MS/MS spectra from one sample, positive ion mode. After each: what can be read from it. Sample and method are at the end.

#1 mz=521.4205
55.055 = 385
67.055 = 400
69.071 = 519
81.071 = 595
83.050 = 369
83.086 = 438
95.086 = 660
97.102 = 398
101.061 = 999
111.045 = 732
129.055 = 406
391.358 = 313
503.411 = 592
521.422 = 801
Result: The ion is best explained as C32H57O5+. Observed at 6.8 min.
Peak assignments: 55.055: C4H7+; 67.055: C5H7+; 69.071: C5H9+; 81.071: C6H9+; 83.050: C5H7O+; 83.086: C6H11+; 95.086: C7H11+; 97.102: C7H13+; 101.061: C5H9O2+; 111.045: C6H7O2+; 129.055: C6H9O3+; 391.358: C26H47O2+; 503.411: C32H55O4+ loss of H2O; 521.422: C32H57O5+ (precursor)

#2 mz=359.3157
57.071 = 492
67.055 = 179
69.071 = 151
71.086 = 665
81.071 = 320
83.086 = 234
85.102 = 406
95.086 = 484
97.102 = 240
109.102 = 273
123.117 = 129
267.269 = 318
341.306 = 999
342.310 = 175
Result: C21H42O4, seen as [M+H]+: MG 18:0. Class: monoacylglycerol. Observed at 6.8 min.
Peak assignments: 57.071: C4H9+; 67.055: C5H7+; 69.071: C5H9+; 71.086: C5H11+; 81.071: C6H9+; 83.086: C6H11+; 85.102: C6H13+; 95.086: C7H11+; 97.102: C7H13+; 109.102: C8H13+; 123.117: C9H15+; 267.269: C18H35O+ loss of C3H8O3; 341.306: C21H41O3+ loss of H2O

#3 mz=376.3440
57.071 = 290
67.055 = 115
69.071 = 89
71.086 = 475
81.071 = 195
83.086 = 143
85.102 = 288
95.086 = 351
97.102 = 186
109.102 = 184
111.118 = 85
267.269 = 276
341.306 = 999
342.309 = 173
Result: [M+NH4]+ of C21H42O4. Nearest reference: MG 18:0; the fit is partial. Branching and the place of the chain on the backbone are not determined. Class: monoacylglycerol. Observed at 6.6 min.
Peak assignments: 71.086: C5H11+; 81.071: C6H9+; 83.086: C6H11+; 85.102: C6H13+; 95.086: C7H11+; 97.102: C7H13+; 109.102: C8H13+; 111.118: C8H15+; 267.269: C18H35O+; 341.306: C21H41O3+ loss of H2O + NH3

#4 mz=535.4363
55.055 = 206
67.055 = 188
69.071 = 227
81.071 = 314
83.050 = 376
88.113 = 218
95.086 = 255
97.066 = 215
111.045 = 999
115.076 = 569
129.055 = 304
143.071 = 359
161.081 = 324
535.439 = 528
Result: The ion is best explained as C33H59O5+. Observed at 6.8 min.
Peak assignments: 55.055: C4H7+; 67.055: C5H7+; 69.071: C5H9+; 81.071: C6H9+; 83.050: C5H7O+; 95.086: C7H11+; 97.066: C6H9O+; 111.045: C6H7O2+; 115.076: C6H11O2+; 129.055: C6H9O3+; 143.071: C7H11O3+; 161.081: C7H13O4+; 535.439: C33H59O5+ (precursor)

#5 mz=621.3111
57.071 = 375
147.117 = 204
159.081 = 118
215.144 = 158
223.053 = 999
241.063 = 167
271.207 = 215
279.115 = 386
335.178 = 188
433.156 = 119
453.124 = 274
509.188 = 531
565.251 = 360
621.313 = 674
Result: Ion formula C33H51O7P2+; adduct and structure open. Class: Benzene and substituted derivatives. (p = 0.98). Observed at 6.7 min.
Peak assignments: 57.071: C4H9+; 147.117: C11H15+; 159.081: C11H11O+; 215.144: C15H19O+; 241.063: C11H14O4P+; 271.207: C19H27O+; 433.156: C19H31O7P2+; 453.124: C21H27O7P2+; 509.188: C25H35O7P2+; 565.251: C29H43O7P2+ loss of C4H8; 621.313: C33H51O7P2+ (precursor)

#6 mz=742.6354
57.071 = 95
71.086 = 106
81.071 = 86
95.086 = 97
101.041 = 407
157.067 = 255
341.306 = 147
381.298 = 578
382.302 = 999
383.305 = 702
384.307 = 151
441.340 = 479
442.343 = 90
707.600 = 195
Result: The ion is best explained as C47H84NO5+. Observed at 6.7 min.
Peak assignments: 57.071: C4H9+; 71.086: C5H11+; 81.071: C6H9+; 95.086: C7H11+; 157.067: C11H9O+; 341.306: C21H41O3+; 441.340: C29H45O3+; 707.600: C47H79O4+ loss of H2O + NH3

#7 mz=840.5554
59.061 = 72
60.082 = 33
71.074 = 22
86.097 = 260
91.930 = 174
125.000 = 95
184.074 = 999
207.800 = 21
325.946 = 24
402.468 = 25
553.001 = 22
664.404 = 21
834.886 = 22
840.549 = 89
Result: Formula only (level 4): ion C49H79NO8P+; adduct uncertain. Observed at 7.0 min.
Peak assignments: 86.097: C5H12N+; 125.000: C2H6O4P+

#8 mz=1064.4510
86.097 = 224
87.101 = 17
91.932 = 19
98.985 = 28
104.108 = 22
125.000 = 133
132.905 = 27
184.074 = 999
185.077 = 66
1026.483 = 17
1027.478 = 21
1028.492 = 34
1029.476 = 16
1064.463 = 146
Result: No confident match or formula. Observed at 6.6 min.

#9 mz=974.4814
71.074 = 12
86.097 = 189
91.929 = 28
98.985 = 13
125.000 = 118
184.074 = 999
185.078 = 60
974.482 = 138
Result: No annotation. Observed at 6.9 min.

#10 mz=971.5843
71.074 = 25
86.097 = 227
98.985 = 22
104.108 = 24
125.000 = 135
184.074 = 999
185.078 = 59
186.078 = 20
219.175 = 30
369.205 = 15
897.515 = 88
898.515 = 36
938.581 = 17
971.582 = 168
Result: Unassigned. Observed at 6.7 min.

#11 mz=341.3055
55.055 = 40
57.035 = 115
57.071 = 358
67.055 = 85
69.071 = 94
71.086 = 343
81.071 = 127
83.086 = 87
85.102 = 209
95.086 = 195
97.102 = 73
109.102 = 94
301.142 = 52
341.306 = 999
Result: Ion formula C21H41O3+; adduct and structure open. Class: Glycerolipids. May be an in-source fragment. (p = 1.00). Observed at 6.8 min.
Peak assignments: 55.055: C4H7+; 57.035: C3H5O+; 57.071: C4H9+; 67.055: C5H7+; 69.071: C5H9+; 71.086: C5H11+; 81.071: C6H9+; 83.086: C6H11+; 85.102: C6H13+; 95.086: C7H11+; 97.102: C7H13+; 109.102: C8H13+; 341.306: C21H41O3+ (precursor)

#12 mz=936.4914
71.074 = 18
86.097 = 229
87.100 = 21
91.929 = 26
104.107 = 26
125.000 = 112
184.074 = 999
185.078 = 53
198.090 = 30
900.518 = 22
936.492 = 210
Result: Unassigned. Observed at 7.0 min.

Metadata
Organism: Homo sapiens
MS platform: Q-Exactive
Preparation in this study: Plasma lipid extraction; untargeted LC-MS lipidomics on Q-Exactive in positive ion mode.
Clinical group: early-stage lung cancer
Method: positive mode LC-MS, Q-Exactive
Material: plasma
Project: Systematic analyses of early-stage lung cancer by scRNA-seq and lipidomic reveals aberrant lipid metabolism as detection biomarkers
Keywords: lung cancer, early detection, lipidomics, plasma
